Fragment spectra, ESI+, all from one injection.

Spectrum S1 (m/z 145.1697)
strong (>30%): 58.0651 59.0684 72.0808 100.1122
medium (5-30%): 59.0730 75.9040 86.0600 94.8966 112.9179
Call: Ion formula C8H21N2+; adduct and structure open. Class: Organonitrogen compounds. Estimated probability 1.00. Retention time: 7.9 min. Energy setting: 50.
Peak assignments: 100.1122 C6H14N+ (loss of C2H7N) | 72.0808 C4H10N+ (loss of C4H11N) | 58.0651 C3H8N+ (loss of C5H13N)

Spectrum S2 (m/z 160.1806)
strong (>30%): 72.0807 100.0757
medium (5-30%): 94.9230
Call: Ion formula C8H22N3+; adduct and structure open. Class: Organonitrogen compounds. Estimated probability 0.97. Retention time: 8.2 min. Energy setting: 50.
Peak assignments: 72.0807 C4H10N+ (loss of C4H12N2)

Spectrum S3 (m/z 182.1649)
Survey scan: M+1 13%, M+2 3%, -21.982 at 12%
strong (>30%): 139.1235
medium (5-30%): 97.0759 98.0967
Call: Ion formula C10H20N3+; adduct and structure open. Estimated probability 0.99. Retention time: 8.3 min. Energy setting: 50.
Peak assignments: 139.1235 C8H15N2+ (loss of C2H5N) | 98.0967 C6H12N+ (loss of C4H8N2) | 97.0759 C5H9N2+ (loss of C5H11N)

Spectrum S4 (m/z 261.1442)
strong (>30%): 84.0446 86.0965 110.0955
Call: Ion formula C11H21N2O5+; adduct and structure open. Class: Carboxylic acids and derivatives. Estimated probability 0.90. Retention time: 8.8 min. Energy setting: 50.
Possible structures for C11H20N2O5 [M+H]+ (probability): gamma-Glu-Ile, CCC(C)C(NC(=O)CCC(N)C(=O)O)C(=O)O 0.28 | 2-[[(4S)-4-amino-4-carboxybutanoyl]amino]hexanoic acid, CCCCC(NC(=O)CCC(N)C(=O)O)C(=O)O 0.12 | Glu-Leu, CC(C)CC(NC(=O)C(N)CCC(=O)O)C(=O)O 0.07 | gamma-Glutamylleucine, CC(C)CC(NC(=O)CCC(N)C(=O)O)C(=O)O 0.04 | none of these 0.49
Peak assignments: 110.0955 C7H12N+ (loss of C4H9NO5) | 86.0965 C5H12N+ (loss of C6H9NO5) | 84.0446 C4H6NO+ (loss of C7H15NO4)

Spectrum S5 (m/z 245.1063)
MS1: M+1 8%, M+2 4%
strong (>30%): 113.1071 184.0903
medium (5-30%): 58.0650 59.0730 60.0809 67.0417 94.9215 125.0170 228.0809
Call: Ion formula C9H17N4O2S+; adduct and structure open. Estimated probability 0.95. Retention time: 8.8 min. Energy setting: 50.
Peak assignments: 228.0809 C9H14N3O2S+ (loss of NH3) | 184.0903 C8H14N3S+ (loss of CH3NO2) | 125.0170 C5H5N2S+ (loss of C4H12N2O2) | 113.1071 C6H13N2+ (loss of C3H4N2O2S) | 60.0809 C3H10N+ (loss of C6H7N3O2S) | 58.0650 C3H8N+ (loss of C6H9N3O2S)

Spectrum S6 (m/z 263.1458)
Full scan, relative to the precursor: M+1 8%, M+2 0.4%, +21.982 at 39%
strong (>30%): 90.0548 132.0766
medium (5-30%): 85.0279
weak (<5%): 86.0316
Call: Ion formula C8H19N6O4+; adduct and structure open. Class: Carboxylic acids and derivatives. Estimated probability 1.00. Retention time: 9.0 min. Energy setting: 50.
Peak assignments: 132.0766 C4H10N3O2+ (loss of C4H9N3O2) | 90.0548 C3H8NO2+ (loss of C5H11N5O2) | 85.0279 C4H5O2+ (loss of C4H14N6O2)

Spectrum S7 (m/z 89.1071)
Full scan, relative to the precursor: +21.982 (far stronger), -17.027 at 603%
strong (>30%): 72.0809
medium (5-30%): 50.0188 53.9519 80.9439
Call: Likely formula C4H12N2 ([M+H]+, ion C4H13N2+). Class: Organonitrogen compounds. Estimated probability 0.94. Retention time: 9.2 min. Energy setting: 50.
Possible structures for C4H12N2 [M+H]+ (probability): Putrescine, NCCCCN 0.37 | 1,1-Dimethylethylenediamine, CN(C)CCN 0.04 | none of these 0.59
Peak assignments: 72.0809 C4H10N+ (loss of NH3)

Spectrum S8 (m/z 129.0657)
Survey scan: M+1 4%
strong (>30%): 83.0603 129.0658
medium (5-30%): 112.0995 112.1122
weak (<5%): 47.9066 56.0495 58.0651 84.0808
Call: Likely formula C5H8N2O2 ([M+H]+, ion C5H9N2O2+). Class: Carboxylic acids and derivatives. Estimated probability 0.96. Retention time: 9.2 min. Energy setting: 50.
Possible structures for C5H8N2O2 [M+H]+ (probability): 3-methyl-4,5-dihydro-1H-pyrazole-5-carboxylic acid, CC1=NNC(C(=O)O)C1 0.10 | 2-Amino-4-cyanobutanoic acid, N#CCCC(N)C(=O)O 0.06 | 2-methyl-4,5-dihydro-1H-imidazole-5-carboxylic acid, CC1=NCC(C(=O)O)N1 0.05 | 1,4,5,6-tetrahydropyridazine-6-carboxylic acid, O=C(O)C1CCC=NN1 0.04 | none of these 0.75
Peak assignments: 129.0658 C5H9N2O2+ precursor | 83.0603 C4H7N2+ (loss of CH2O2)

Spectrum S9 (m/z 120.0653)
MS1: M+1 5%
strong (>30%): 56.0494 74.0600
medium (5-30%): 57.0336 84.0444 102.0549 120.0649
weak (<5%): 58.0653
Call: Likely formula C4H9NO3 ([M+H]+, ion C4H10NO3+). Class: Carboxylic acids and derivatives. Estimated probability 1.00. Retention time: 9.2 min. Energy setting: 50.
Possible structures for C4H9NO3 [M+H]+ (probability): threonine, CC(O)C(N)C(=O)O 0.16 | none of these 0.84
Peak assignments: 120.0649 C4H10NO3+ precursor | 102.0549 C4H8NO2+ (loss of H2O) | 84.0444 C4H6NO+ (loss of 2 H2O) | 74.0600 C3H8NO+ (loss of CH2O2) | 57.0336 C3H5O+ (loss of CH5NO2) | 56.0494 C3H6N+ (loss of CH2O2 + H2O)

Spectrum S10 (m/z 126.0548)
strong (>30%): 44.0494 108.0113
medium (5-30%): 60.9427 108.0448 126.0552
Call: Ion formula C6H8NO2+; adduct and structure open. Estimated probability 0.99. Retention time: 9.3 min. Energy setting: 50.
Possible structures for C6H7NO2 [M+H]+ (probability): 4-Aminocatechol, Nc1ccc(O)c(O)c1 0.08 | 3-Hydroxypyridine-2-methanol, OCc1ncccc1O 0.04 | none of these 0.88
Peak assignments: 126.0552 C6H8NO2+ precursor | 108.0448 C6H6NO+ (loss of H2O) | 44.0494 C2H6N+ (loss of C4H2O2)

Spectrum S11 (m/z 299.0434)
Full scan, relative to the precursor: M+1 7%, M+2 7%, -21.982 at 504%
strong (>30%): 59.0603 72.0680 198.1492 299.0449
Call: Ion formula C8H17KN2NaO4S+; adduct and structure open. This ion alone may not settle the call. Estimated probability 0.96. Retention time: 9.6 min. Energy setting: 50.
Peak assignments: 299.0449 C8H17KN2NaO4S+ precursor | 59.0603 C2H7N2+

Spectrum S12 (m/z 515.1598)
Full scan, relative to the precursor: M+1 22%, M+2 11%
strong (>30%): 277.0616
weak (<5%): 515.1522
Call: Ion formula C16H36KN4O8S2+; adduct and structure open. This ion alone may not settle the call. Estimated probability 0.98. Retention time: 9.7 min. Energy setting: 50.

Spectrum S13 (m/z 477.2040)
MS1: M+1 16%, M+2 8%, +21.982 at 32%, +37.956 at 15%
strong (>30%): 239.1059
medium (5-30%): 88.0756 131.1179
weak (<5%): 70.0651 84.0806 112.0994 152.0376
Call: Ion formula C16H37N4O8S2+; adduct and structure open. Class: Diazinanes. Estimated probability 0.99. Retention time: 9.8 min. Energy setting: 50.
Peak assignments: 152.0376 C4H10NO3S+ | 131.1179 C6H15N2O+ | 88.0756 C4H10NO+

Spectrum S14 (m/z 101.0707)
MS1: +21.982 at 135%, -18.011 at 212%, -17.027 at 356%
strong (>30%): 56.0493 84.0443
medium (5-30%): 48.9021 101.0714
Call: Ion formula C4H9N2O+; adduct and structure open. Estimated probability 0.99. Retention time: 10.0 min. Energy setting: 50.
Peak assignments: 101.0714 C4H9N2O+ precursor | 84.0443 C4H6NO+ (loss of NH3) | 56.0493 C3H6N+ (loss of CH3NO)

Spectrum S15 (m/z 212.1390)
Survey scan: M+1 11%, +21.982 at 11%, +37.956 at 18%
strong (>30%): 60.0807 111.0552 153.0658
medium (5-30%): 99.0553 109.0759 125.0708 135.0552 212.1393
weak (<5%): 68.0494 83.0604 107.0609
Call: Ion formula C10H18N3O2+; adduct and structure open. Estimated probability 1.00. Retention time: 10.0 min. Energy setting: 50.
Peak assignments: 212.1393 C10H18N3O2+ precursor | 153.0658 C7H9N2O2+ (loss of C3H9N) | 135.0552 C7H7N2O+ (loss of C3H11NO) | 125.0708 C6H9N2O+ (loss of C4H9NO) | 111.0552 C5H7N2O+ (loss of C5H11NO) | 109.0759 C6H9N2+ (loss of C4H9NO2) | 99.0553 C4H7N2O+ (loss of C6H11NO) | 83.0604 C4H7N2+ (loss of C6H11NO2) | 68.0494 C4H6N+ (loss of C6H12N2O2) | 60.0807 C3H10N+ (loss of C7H8N2O2)

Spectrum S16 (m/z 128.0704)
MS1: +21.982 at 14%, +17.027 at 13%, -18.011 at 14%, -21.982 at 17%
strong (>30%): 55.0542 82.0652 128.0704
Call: Ion formula C6H10NO2+; adduct and structure open. Estimated probability 1.00. Retention time: 10.7 min. Energy setting: 50.
Possible structures (probability): O=C(O)C1=NCCCC1 as [M+H]+ 0.31 | Isoguvacine, O=C(O)C1=CCNCC1 as [M+H]+ 0.07 | O=C(O)C1CCC(O)CN1 as [M+H-H2O]+ 0.04 | 4-Methylene-proline, C=C1CNC(C(=O)O)C1 as [M+H]+ 0.04 | none of these 0.54
Peak assignments: 128.0704 C6H10NO2+ precursor | 82.0652 C5H8N+ (loss of CH2O2) | 55.0542 C4H7+ (loss of C2H3NO2)

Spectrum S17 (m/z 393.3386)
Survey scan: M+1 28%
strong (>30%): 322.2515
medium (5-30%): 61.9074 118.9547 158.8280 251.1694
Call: No annotation. Retention time: 10.8 min. Energy setting: 50.

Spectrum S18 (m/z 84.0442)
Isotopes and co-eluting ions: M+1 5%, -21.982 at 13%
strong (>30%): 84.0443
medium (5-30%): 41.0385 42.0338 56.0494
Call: Ion formula C4H6NO+; adduct and structure open. Possibly formed in the source. Estimated probability 1.00. Retention time: 11.0 min. Energy setting: 50.
Peak assignments: 84.0443 C4H6NO+ precursor | 56.0494 C3H6N+ (loss of CO) | 42.0338 C2H4N+ (loss of C2H2O) | 41.0385 C3H5+ (loss of HNCO)

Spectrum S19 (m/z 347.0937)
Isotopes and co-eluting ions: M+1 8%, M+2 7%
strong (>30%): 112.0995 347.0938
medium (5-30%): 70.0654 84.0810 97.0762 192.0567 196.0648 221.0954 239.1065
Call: Likely formula C10H22N2O7S2 ([M+H]+, ion C10H23N2O7S2+). Class: Diazinanes. Estimated probability 0.97. Retention time: 11.3 min. Energy setting: 50.
Possible structures for C10H22N2O7S2 [M+H]+ (probability): O=S(=O)(O)CCOCCN1CCN(CCS(=O)(=O)O)CC1 (in silico) 0.21 | O=S(=O)(O)CCOS(=O)(=O)CCN1CCN(CCO)CC1 0.05 | none of these 0.74
Peak assignments: 347.0938 C10H23N2O7S2+ precursor | 239.1065 C8H19N2O4S+ (loss of C2H4O3S) | 221.0954 C8H17N2O3S+ (loss of C2H6O4S) | 97.0762 C5H9N2+ | 84.0810 C5H10N+ | 70.0654 C4H8N+

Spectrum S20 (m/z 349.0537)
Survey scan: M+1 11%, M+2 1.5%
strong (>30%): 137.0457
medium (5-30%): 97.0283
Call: C10H13N4O8P, seen as [M+H]+. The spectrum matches Inosine-5'-monophosphate, O=P(O)(O)OCC1OC(n2cnc3c(O)ncnc32)C(O)C1O (MSI level 2). Stereochemistry is not determined. (Nucleosides, nucleotides, and analogues > Purine nucleotides). Retention time: 11.9 min. Energy setting: 50.
Peak assignments: 137.0457 C5H5N4O+ | 97.0283 C5H5O2+

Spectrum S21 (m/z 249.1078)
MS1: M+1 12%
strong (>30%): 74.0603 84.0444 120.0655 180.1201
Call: Likely formula C9H16N2O6 ([M+H]+, ion C9H17N2O6+). Class: Carboxylic acids and derivatives. Estimated probability 0.97. Retention time: 12.0 min. Energy setting: 50.
Possible structures for C9H16N2O6 [M+H]+ (probability): gamma-glutamylthreonine, CC(O)C(NC(=O)CCC(N)C(=O)O)C(=O)O 0.10 | Glu-Thr, CC(O)C(NC(=O)C(N)CCC(=O)O)C(=O)O 0.07 | none of these 0.83
Peak assignments: 120.0655 C4H10NO3+ (loss of C5H7NO3) | 84.0444 C4H6NO+ (loss of C5H11NO5) | 74.0603 C3H8NO+ (loss of C6H9NO5)

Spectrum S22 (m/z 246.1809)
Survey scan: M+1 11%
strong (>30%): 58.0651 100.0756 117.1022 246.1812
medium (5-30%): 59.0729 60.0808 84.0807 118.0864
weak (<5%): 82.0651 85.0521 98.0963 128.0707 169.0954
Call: Ion formula C11H24N3O3+; adduct and structure open. Class: Carboxylic acids and derivatives. Estimated probability 1.00. Retention time: 12.4 min. Energy setting: 50.
Possible structures for C11H24N3O3 [M]+ (probability): C[N+](C)(C)CC(=O)NCCCCC(N)C(=O)O 0.22 | C[N+](C)(C)CC(=O)NC(CCCCN)C(=O)O (in silico) 0.12 | none of these 0.66
Peak assignments: 246.1812 C11H24N3O3+ precursor | 118.0864 C5H12NO2+ (loss of C6H12N2O) | 117.1022 C5H13N2O+ (loss of C6H11NO2) | 100.0756 C5H10NO+ (loss of C6H14N2O2) | 84.0807 C5H10N+ (loss of C6H14N2O3) | 82.0651 C5H8N+ (loss of C6H16N2O3) | 60.0808 C3H10N+ (loss of C8H14N2O3) | 58.0651 C3H8N+ (loss of C8H16N2O3)

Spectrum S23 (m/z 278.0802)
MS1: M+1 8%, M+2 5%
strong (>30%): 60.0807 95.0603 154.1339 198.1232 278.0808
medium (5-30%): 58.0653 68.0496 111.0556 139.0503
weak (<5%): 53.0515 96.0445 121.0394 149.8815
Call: Likely formula C9H16N3O5S ([M]+, ion C9H16N3O5S+). Class: Carboxylic acids and derivatives. Estimated probability 0.93. Retention time: 12.5 min. Energy setting: 50.
Possible structures (probability): C[N+](C)(C)C(Cc1cnc(S(=O)(=O)O)[nH]1)C(=O)[O-] as [M]+ 0.15 | C[N+](C)(C)C(Cc1cn(S(=O)(=O)O)cn1)C(=O)O as [M]+ (in silico) 0.09 | none of these 0.76
Peak assignments: 278.0808 C9H16N3O5S+ precursor | 198.1232 C9H16N3O2+ (loss of SO3) | 154.1339 C8H16N3+ (loss of CO5S) | 139.0503 C6H7N2O2+ (loss of C3H9NO3S) | 121.0394 C6H5N2O+ (loss of C3H11NO4S) | 111.0556 C5H7N2O+ (loss of C4H9NO4S) | 95.0603 C5H7N2+ (loss of C4H9NO5S) | 68.0496 C4H6N+ | 60.0807 C3H10N+ | 58.0653 C3H8N+

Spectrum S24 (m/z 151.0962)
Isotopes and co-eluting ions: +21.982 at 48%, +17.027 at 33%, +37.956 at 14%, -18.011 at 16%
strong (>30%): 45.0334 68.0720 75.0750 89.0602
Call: Likely formula C6H14O4 ([M+H]+, ion C6H15O4+). Class: Organooxygen compounds. Estimated probability 0.94. Retention time: 12.8 min. Energy setting: 50.
Possible structures for C6H14O4 [M+H]+ (probability): Triethylene glycol, OCCOCCOCCO 0.41 | none of these 0.59
Peak assignments: 89.0602 C4H9O2+ (loss of C2H6O2) | 45.0334 C2H5O+ (loss of C4H10O3)

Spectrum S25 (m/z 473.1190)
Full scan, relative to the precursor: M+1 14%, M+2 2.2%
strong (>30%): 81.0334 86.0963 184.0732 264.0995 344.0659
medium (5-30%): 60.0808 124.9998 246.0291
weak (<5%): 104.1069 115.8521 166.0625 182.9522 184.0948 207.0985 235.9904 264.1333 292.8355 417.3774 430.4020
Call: Likely formula C14H26N4O10P2 ([M+H]+, ion C14H27N4O10P2+). Class: Organooxygen compounds. Estimated probability 0.78. Retention time: 13.0 min. Energy setting: 50.
Possible structures for C14H26N4O10P2 [M+H]+ (probability): C[N+](C)(C)CCOP(=O)(O)OP(=O)([O-])OCC1OC(n2ccc(N)nc2=O)CC1O 0.31 | none of these 0.69
Peak assignments: 344.0659 C10H20NO8P2+ (loss of C4H7N3O2) | 264.1333 C13H18N3O3+ | 264.0995 C10H19NO5P+ | 184.0732 C5H15NO4P+ | 124.9998 C2H6O4P+ | 86.0963 C5H12N+ | 81.0334 C5H5O+ | 60.0808 C3H10N+

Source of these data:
Organism: Homo sapiens (uninfected)
MS platform: Thermo Orbitrap Exploris 240
Sample metadata: health: uninfected; material: red blood cells; time: 8 h; treatment: vehicle (DMSO); chromatography: HILIC; Atlantis Premier BEH Z-HILIC (100 x 2.1mm, 1.7um)
Project: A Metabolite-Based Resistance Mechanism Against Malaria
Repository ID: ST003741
